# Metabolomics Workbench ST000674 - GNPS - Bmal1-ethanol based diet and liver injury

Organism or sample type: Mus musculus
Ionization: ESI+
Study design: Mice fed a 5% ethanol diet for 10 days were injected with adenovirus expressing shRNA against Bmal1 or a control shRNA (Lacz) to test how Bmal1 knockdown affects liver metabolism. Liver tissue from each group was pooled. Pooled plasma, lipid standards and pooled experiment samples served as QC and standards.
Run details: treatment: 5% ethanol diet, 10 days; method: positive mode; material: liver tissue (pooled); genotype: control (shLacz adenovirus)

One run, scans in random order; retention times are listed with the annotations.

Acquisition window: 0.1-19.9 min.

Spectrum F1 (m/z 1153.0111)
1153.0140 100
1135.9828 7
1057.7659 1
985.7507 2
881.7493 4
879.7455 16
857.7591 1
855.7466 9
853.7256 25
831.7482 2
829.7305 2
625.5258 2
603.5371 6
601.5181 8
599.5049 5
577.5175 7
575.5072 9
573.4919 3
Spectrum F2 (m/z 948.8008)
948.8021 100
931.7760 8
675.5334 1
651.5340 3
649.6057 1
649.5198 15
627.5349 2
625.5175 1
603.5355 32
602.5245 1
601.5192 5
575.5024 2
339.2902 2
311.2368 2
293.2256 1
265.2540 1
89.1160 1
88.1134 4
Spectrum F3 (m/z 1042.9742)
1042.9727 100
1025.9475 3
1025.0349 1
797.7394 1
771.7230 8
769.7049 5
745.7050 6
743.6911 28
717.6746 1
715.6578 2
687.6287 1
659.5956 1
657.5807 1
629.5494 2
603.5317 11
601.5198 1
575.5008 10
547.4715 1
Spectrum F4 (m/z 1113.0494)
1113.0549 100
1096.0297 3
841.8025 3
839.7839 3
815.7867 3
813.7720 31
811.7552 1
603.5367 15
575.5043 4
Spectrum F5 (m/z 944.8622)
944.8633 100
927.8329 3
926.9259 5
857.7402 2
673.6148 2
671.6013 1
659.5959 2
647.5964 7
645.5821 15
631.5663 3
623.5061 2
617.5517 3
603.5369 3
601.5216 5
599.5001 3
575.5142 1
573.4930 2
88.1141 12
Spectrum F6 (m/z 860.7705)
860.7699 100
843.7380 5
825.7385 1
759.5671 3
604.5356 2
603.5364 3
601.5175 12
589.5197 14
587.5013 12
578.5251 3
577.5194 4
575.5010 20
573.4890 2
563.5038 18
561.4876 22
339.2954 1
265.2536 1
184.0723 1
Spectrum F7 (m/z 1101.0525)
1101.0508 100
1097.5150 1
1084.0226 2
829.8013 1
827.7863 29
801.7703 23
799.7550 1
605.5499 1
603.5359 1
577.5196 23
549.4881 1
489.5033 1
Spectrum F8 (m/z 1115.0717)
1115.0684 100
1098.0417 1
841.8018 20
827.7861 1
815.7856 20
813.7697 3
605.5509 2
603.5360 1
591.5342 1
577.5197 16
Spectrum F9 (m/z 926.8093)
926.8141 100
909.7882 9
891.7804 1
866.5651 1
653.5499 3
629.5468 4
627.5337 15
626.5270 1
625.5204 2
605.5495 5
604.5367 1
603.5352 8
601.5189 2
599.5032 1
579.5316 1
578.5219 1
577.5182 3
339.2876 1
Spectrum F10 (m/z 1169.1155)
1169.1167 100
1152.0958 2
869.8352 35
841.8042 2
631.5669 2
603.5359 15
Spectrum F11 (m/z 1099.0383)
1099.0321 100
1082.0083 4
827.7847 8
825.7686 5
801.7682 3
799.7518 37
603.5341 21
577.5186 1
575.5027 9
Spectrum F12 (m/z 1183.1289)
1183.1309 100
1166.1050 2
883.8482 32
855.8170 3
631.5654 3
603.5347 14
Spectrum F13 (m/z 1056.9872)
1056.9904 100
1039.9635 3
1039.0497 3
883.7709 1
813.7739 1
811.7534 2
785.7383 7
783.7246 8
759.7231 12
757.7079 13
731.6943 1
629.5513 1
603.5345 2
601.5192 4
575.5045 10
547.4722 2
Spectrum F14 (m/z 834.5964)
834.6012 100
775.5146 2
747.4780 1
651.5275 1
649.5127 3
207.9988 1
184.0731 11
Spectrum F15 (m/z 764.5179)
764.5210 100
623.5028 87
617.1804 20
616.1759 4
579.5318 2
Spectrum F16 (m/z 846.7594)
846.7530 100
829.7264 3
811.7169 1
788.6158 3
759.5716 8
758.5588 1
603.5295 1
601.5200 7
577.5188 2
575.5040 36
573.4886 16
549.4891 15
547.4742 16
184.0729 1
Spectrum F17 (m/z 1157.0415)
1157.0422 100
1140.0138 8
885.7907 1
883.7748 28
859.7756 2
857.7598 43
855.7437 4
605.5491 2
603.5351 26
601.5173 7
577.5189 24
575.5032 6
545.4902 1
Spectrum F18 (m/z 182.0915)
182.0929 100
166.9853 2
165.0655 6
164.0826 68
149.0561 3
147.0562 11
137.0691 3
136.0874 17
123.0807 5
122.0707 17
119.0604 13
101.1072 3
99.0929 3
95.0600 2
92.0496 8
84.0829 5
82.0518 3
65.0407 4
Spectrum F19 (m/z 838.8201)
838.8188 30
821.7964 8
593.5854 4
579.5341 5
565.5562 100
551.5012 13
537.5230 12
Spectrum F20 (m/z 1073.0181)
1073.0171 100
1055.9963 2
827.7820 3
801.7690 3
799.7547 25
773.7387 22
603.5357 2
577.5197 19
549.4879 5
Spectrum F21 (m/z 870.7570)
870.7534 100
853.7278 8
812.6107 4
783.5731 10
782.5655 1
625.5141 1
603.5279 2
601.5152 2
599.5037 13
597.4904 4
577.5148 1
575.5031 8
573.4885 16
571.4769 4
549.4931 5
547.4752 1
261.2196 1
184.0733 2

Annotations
F1 (1153.0111): Likely formula C73H130O8 ([M+NH4]+, ion C73H134NO8+). Likely class: Glycerolipids. Eluted at 658 s.
Assigned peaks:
829.7305 C53H97O6+
831.7482 C53H99O6+
853.7256 C55H97O6+
855.7466 C55H99O6+
857.7591 C55H101O6+
879.7455 C57H99O6+
1135.9828 C73H131O8+ loss of NH3
1153.0140 precursor
F2 (948.8008): The ion is C61H106NO6+. Likely class: Glycerolipids. Eluted at 673 s.
Assigned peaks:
311.2368 C22H31O+
339.2902 C21H39O3+
575.5024 C37H67O4+
601.5192 C39H69O4+
603.5355 C39H71O4+
627.5349 C41H71O4+
649.5198 C43H69O4+
651.5340 C43H71O4+
931.7760 C61H103O6+ loss of NH3
948.8021 precursor
F3 (1042.9742): Ion formula probably C67H128NO6+. Eluted at 707 s.
Assigned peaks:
575.5008 C37H67O4+
629.5494 C41H73O4+
657.5807 C43H77O4+
687.6287 C45H83O4+
715.6578 C47H87O4+
717.6746 C47H89O4+
743.6911 C49H91O4+
745.7050 C49H93O4+
769.7049 C51H93O4+
771.7230 C51H95O4+
1025.9475 C67H125O6+ loss of NH3
1042.9727 precursor
F4 (1113.0494): Likely formula C72H134O6 ([M+NH4]+, ion C72H138NO6+). Likely class: Glycerolipids. Eluted at 763 s.
Assigned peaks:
813.7720 C54H101O4+
815.7867 C54H103O4+
839.7839 C56H103O4+
841.8025 C56H105O4+
1096.0297 C72H135O6+ loss of NH3
1113.0549 precursor
F5 (944.8622): The ion is C60H114NO6+. Likely class: Glycerolipids. Eluted at 658 s.
Assigned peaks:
573.4930 C37H65O4+
601.5216 C39H69O4+
603.5369 C39H71O4+
617.5517 C40H73O4+
631.5663 C41H75O4+
645.5821 C42H77O4+
647.5964 C42H79O4+
659.5959 C43H79O4+
671.6013 C44H79O4+
673.6148 C44H81O4+
944.8633 precursor
F6 (860.7705): The ion is C54H102NO6+. Likely class: Glycerolipids. Eluted at 672 s.
Assigned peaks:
561.4876 C36H65O4+
563.5038 C36H67O4+
573.4890 C37H65O4+
575.5010 C37H67O4+
577.5194 C37H69O4+
587.5013 C38H67O4+
589.5197 C38H69O4+
601.5175 C39H69O4+
603.5364 C39H71O4+
860.7699 precursor
F7 (1101.0525): Ion formula probably C71H138NO6+. Eluted at 771 s.
Assigned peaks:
801.7703 C53H101O4+
827.7863 C55H103O4+
1084.0226 C71H135O6+ loss of NH3
1101.0508 precursor
F8 (1115.0717): Likely formula C72H136O6 ([M+NH4]+, ion C72H140NO6+). Likely class: Glycerolipids. Eluted at 786 s.
Assigned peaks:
813.7697 C54H101O4+
815.7856 C54H103O4+
841.8018 C56H105O4+
1098.0417 C72H137O6+ loss of NH3
1115.0684 precursor
F9 (926.8093): Likely formula C59H104O6 ([M+NH4]+, ion C59H108NO6+). Likely class: Glycerolipids. Eluted at 1000 s.
Assigned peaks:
577.5182 C37H69O4+
599.5032 C39H67O4+
601.5189 C39H69O4+
603.5352 C39H71O4+
605.5495 C39H73O4+
625.5204 C41H69O4+
627.5337 C41H71O4+
653.5499 C43H73O4+
891.7804 C59H103O5+ loss of H2O + NH3
909.7882 C59H105O6+ loss of NH3
926.8141 precursor
F10 (1169.1155): Likely formula C76H142O6 ([M+NH4]+, ion C76H146NO6+). Likely class: Glycerolipids. Eluted at 819 s.
Assigned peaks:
841.8042 C56H105O4+
869.8352 C58H109O4+
1152.0958 C76H143O6+ loss of NH3
1169.1167 precursor
F11 (1099.0383): Likely formula C71H132O6 ([M+NH4]+, ion C71H136NO6+). Eluted at 747 s.
Assigned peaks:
799.7518 C53H99O4+
801.7682 C53H101O4+
825.7686 C55H101O4+
827.7847 C55H103O4+
1082.0083 C71H133O6+ loss of NH3
1099.0321 precursor
F12 (1183.1289): Likely formula C77H144O6 ([M+NH4]+, ion C77H148NO6+). Eluted at 835 s.
Assigned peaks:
855.8170 C57H107O4+
883.8482 C59H111O4+
1166.1050 C77H145O6+ loss of NH3
1183.1309 precursor
F13 (1056.9872): Ion formula probably C68H130NO6+. Eluted at 720 s.
Assigned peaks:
601.5192 C39H69O4+
603.5345 C39H71O4+
757.7079 C50H93O4+
759.7231 C50H95O4+
783.7246 C52H95O4+
785.7383 C52H97O4+
811.7534 C54H99O4+
813.7739 C54H101O4+
1039.9635 C68H127O6+ loss of NH3
1056.9904 precursor
F14 (834.5964): phosphatidylcholine; PC 40:6; C48H84NO8P; [M+H]+. Only the total of carbons and double bonds is known. Eluted at 1066 s.
Assigned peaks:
184.0731 C5H15NO4P+
834.6012 precursor
F15 (764.5179): [M+H]+ of PE 38:6, C43H74NO8P (rule-based lipid annotation). Eluted at 729 s.
F16 (846.7594): Likely formula C53H96O6 ([M+NH4]+, ion C53H100NO6+). Likely class: Glycerolipids. Eluted at 883 s.
Assigned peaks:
547.4742 C35H63O4+
549.4891 C35H65O4+
573.4886 C37H65O4+
575.5040 C37H67O4+
577.5188 C37H69O4+
601.5200 C39H69O4+
829.7264 C53H97O6+ loss of NH3
846.7530 precursor
F17 (1157.0415): Likely formula C73H134O8 ([M+NH4]+, ion C73H138NO8+). Likely class: Glycerolipids. Eluted at 678 s.
Ranked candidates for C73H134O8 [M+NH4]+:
CCCCCC=CCC=CCCCCCCCC(=O)OC(COC(=O)CCCCCCCC=CCCCCCCCC)COC(=O)CCCCCC(CCCCCCCCCCC)OC(=O)CCCCCCCCCCCCCCC (in silico), p=0.06
CCCCCC=CCC=CCCCCCCCC(=O)OC(COC(=O)CCCCCCCC=CCCCCCCCC)COC(=O)CCCCCCCC(CCCCCCCCC)OC(=O)CCCCCCCCCCCCCCC (in silico), p=0.05
CCCCCC=CCC=CCCCCCCCC(=O)OC(COC(=O)CCCCCCCC=CCCCCCCCC)COC(=O)CCCC(CCCCCCCCCCCCC)OC(=O)CCCCCCCCCCCCCCC (in silico), p=0.03
something else, p=0.86
Assigned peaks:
855.7437 C55H99O6+
857.7598 C55H101O6+
859.7756 C55H103O6+
883.7748 C57H103O6+
1140.0138 C73H135O8+ loss of NH3
1157.0422 precursor
F18 (182.0915): Likely formula C8H11N3O2 ([M+H]+, ion C8H12N3O2+). Eluted at 1080 s.
Assigned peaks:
92.0496 C6H6N+ loss of C2H6N2O2
99.0929 C5H11N2+ loss of C3HNO2
119.0604 C7H7N2+ loss of CH5NO2
122.0707 C6H8N3+ loss of C2H4O2
136.0874 C7H10N3+ loss of CH2O2
147.0562 C8H7N2O+ loss of H2O + NH3
164.0826 C8H10N3O+ loss of H2O
165.0655 C8H9N2O2+ loss of NH3
182.0929 precursor
F19 (838.8201): Ion formula probably C53H108NO5+. Eluted at 666 s.
Assigned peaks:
537.5230 C35H69O3+
565.5562 C37H73O3+
821.7964 C53H105O5+ loss of NH3
838.8188 precursor
F20 (1073.0181): Ion formula probably C69H134NO6+. Eluted at 746 s.
Assigned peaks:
603.5357 C39H71O4+
773.7387 C51H97O4+
799.7547 C53H99O4+
801.7690 C53H101O4+
827.7820 C55H103O4+
1055.9963 C69H131O6+ loss of NH3
1073.0171 precursor
F21 (870.7570): The ion is C55H100NO6+. Likely class: Glycerolipids. Eluted at 739 s.
Assigned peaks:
184.0733 C9H12O4+•
547.4752 C35H63O4+
549.4931 C38H63NO+•
571.4769 C37H63O4+
573.4885 C37H65O4+
575.5031 C37H67O4+
597.4904 C39H65O4+
599.5037 C39H67O4+
853.7278 C55H97O6+ loss of NH3
870.7534 precursor
